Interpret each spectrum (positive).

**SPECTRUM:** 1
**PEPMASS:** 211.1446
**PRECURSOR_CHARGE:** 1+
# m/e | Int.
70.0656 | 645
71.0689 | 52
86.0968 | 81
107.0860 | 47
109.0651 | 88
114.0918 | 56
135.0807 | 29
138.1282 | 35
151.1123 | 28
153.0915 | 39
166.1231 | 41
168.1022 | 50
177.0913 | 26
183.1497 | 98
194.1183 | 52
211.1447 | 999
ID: [M+H]+ of C11H18N2O2. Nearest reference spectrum Cyclo(proline-leucine), CC(C)CC1NC(=O)C2CCCN2C1=O; the fit is partial, so an isomer is as likely. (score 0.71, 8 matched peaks). RT 148 s.
Assigned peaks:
  70.0656 C4H8N+
  86.0968 C5H12N+
  114.0918 C6H12NO+ loss of C5H7NO
  138.1282 C9H16N+ loss of C2H3NO2
  166.1231 C10H16NO+ loss of CH3NO
  183.1497 C10H19N2O+ loss of CO
  211.1447 precursor

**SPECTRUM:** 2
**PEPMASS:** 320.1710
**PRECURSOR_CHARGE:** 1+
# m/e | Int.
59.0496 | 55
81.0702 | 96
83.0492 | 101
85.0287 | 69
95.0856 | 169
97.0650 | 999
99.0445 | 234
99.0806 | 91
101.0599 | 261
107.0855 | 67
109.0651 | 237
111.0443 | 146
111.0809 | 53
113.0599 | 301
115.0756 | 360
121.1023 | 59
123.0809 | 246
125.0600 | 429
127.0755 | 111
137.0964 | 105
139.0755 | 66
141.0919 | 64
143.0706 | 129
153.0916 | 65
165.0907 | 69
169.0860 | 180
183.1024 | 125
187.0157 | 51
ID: Ion C14H26NO7+, likely [M+NH4]+ of C14H22O7; structure open. RT 185 s.
Assigned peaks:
  59.0496 C3H7O+
  81.0702 C6H9+
  83.0492 C5H7O+
  85.0287 C4H5O2+
  95.0856 C7H11+
  97.0650 C6H9O+
  99.0445 C5H7O2+
  99.0806 C6H11O+
  101.0599 C5H9O2+
  107.0855 C8H11+
  109.0651 C7H9O+
  111.0443 C6H7O2+
  111.0809 C7H11O+
  113.0599 C6H9O2+
  115.0756 C6H11O2+
  121.1023 C9H13+
  125.0600 C7H9O2+
  127.0755 C7H11O2+
  137.0964 C9H13O+
  139.0755 C8H11O2+
  141.0919 C8H13O2+
  143.0706 C7H11O3+
  153.0916 C9H13O2+
  165.0907 C10H13O2+
  169.0860 C9H13O3+
  183.1024 C10H15O3+

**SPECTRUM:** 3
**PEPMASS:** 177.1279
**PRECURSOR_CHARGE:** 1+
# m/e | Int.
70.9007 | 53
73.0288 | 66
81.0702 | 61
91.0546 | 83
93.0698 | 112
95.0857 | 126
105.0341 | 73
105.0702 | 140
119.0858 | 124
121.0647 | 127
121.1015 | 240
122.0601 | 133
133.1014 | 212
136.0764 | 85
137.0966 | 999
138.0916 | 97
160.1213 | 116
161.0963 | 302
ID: The ion is C12H17O+. RT 226 s.
Assigned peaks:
  81.0702 C6H9+ loss of C6H8O
  91.0546 C7H7+ loss of C5H10O
  93.0698 C7H9+ loss of C5H8O
  95.0857 C7H11+ loss of C5H6O
  105.0341 C7H5O+ loss of C5H12
  105.0702 C8H9+ loss of C4H8O
  119.0858 C9H11+ loss of C3H6O
  121.0647 C8H9O+ loss of C4H8
  121.1015 C9H13+ loss of C3H4O
  133.1014 C10H13+ loss of C2H4O
  137.0966 C9H13O+ loss of C3H4
  161.0963 C11H13O+ loss of CH4

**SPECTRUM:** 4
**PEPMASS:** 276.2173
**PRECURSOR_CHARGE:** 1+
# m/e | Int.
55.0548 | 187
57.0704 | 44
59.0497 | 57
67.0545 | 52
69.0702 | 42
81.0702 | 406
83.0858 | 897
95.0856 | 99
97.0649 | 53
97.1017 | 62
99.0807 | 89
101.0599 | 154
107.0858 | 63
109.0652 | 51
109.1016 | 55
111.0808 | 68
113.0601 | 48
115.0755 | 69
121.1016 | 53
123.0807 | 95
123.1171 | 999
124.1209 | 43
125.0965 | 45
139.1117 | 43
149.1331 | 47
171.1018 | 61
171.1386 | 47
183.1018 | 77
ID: Ion C14H30NO4+, likely [M+NH4]+ of C14H26O4; structure open. RT 255 s.
Assigned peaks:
  55.0548 C4H7+
  57.0704 C4H9+
  59.0497 C3H7O+
  67.0545 C5H7+
  69.0702 C5H9+
  81.0702 C6H9+
  83.0858 C6H11+
  95.0856 C7H11+
  97.0649 C6H9O+
  97.1017 C7H13+
  99.0807 C6H11O+
  101.0599 C5H9O2+
  107.0858 C8H11+
  109.0652 C7H9O+
  109.1016 C8H13+
  111.0808 C7H11O+
  113.0601 C6H9O2+
  115.0755 C6H11O2+
  121.1016 C9H13+
  123.1171 C9H15+
  125.0965 C8H13O+
  139.1117 C9H15O+
  149.1331 C11H17+
  171.1386 C10H19O2+

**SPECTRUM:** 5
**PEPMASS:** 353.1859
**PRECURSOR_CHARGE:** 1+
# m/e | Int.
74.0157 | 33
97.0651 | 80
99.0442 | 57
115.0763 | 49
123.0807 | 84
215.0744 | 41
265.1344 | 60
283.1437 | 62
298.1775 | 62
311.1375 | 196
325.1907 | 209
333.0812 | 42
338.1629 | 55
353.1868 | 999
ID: The ion is C21H25N2O3+. RT 258 s.
Assigned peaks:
  97.0651 C6H9O+
  99.0442 C5H7O2+
  115.0763 C6H11O2+
  265.1344 C17H17N2O+ loss of C4H8O2
  283.1437 C17H19N2O2+ loss of C4H6O
  325.1907 C20H25N2O2+ loss of CO
  338.1629 C20H22N2O3+•
  353.1868 precursor

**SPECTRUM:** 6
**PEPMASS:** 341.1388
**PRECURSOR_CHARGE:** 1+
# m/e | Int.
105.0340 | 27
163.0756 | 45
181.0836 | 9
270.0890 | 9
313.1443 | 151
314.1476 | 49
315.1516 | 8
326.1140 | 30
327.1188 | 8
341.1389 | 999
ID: The ion is C20H21O5+. RT 316 s.
Assigned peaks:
  105.0340 C7H5O+
  163.0756 C10H11O2+
  313.1443 C19H21O4+ loss of CO
  341.1389 precursor

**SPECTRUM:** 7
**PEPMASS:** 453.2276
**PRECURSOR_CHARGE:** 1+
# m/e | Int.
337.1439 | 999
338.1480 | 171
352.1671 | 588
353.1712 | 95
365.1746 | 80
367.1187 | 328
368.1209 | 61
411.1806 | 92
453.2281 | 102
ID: The ion is C27H33O6+. RT 346 s.
Assigned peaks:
  337.1439 C21H21O4+
  352.1671 C22H24O4+•
  365.1746 C23H25O4+ loss of C4H8O2
  367.1187 C21H19O6+ loss of C6H14
  411.1806 C24H27O6+ loss of C3H6
  453.2281 precursor

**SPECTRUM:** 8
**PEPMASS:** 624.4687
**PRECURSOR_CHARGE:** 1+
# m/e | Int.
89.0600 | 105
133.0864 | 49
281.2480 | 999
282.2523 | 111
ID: Ion C32H66NO10+, likely [M+NH4]+ of C32H62O10; structure open. RT 416 s.
Possible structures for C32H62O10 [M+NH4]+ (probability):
  CCCCCCC=CCCCCCCCC(=O)OCCOCCOCCOCCOCCOCCOCCOCCO (in silico): 18%
  other: 82%
Assigned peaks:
  89.0600 C4H9O2+
  133.0864 C6H13O3+
  281.2480 C18H33O2+

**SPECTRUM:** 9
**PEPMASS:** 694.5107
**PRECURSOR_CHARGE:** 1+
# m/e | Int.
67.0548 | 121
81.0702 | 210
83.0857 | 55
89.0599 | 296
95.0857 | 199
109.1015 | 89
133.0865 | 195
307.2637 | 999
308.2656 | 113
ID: Ion C36H72NO11+, likely [M+NH4]+ of C36H68O11; structure open. RT 426 s.
Possible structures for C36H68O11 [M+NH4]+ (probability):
  CCCCCC=CCC=CCCCCCCCC(=O)OCCOCCOCCOCCOCCOCCOCCOCCOCCO (in silico): 22%
  other: 78%
Assigned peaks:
  67.0548 C5H7+
  81.0702 C6H9+
  83.0857 C6H11+
  89.0599 C4H9O2+
  95.0857 C7H11+
  109.1015 C8H13+
  133.0865 C6H13O3+
  307.2637 C20H35O2+

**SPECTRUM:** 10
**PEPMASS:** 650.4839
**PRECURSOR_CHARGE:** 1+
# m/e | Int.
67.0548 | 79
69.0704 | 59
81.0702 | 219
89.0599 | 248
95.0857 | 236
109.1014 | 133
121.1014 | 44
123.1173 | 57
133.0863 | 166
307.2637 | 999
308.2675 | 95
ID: Ion C34H68NO10+, likely [M+NH4]+ of C34H64O10; structure open. Class: Fatty Acyls. RT 427 s.
Possible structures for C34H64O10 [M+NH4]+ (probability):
  CCCCCC=CCC=CCCCCCCCC(=O)OCCOCCOCCOCCOCCOCCOCCOCCO (in silico): 19%
  other: 81%
Assigned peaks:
  67.0548 C5H7+
  69.0704 C5H9+
  81.0702 C6H9+
  95.0857 C7H11+
  109.1014 C8H13+
  121.1014 C9H13+
  123.1173 C9H15+
  307.2637 C20H35O2+

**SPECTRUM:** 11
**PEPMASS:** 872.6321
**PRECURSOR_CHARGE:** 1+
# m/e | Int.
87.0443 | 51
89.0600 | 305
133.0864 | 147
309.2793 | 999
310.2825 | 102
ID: Ion C44H90NO15+, likely [M+NH4]+ of C44H86O15; structure open. RT 445 s.
Possible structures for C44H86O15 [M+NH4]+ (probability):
  CCCCCCCCC=CCCCCCCCC(=O)OCCOCCOCCOCCOCCOCCOCCOCCOCCOCCOCCOCCOCCO (in silico): 20%
  other: 80%
Assigned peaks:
  87.0443 C4H7O2+
  89.0600 C4H9O2+
  133.0864 C6H13O3+
  309.2793 C20H37O2+

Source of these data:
Source: Homo sapiens
Mass spectrometer: Q Exactive
Treatment: peroxymonosulfate bleaching
Material: tooth crown (enamel and dentin)
Method: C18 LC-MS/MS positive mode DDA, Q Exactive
Dataset: phase 3 300 human teeth samples
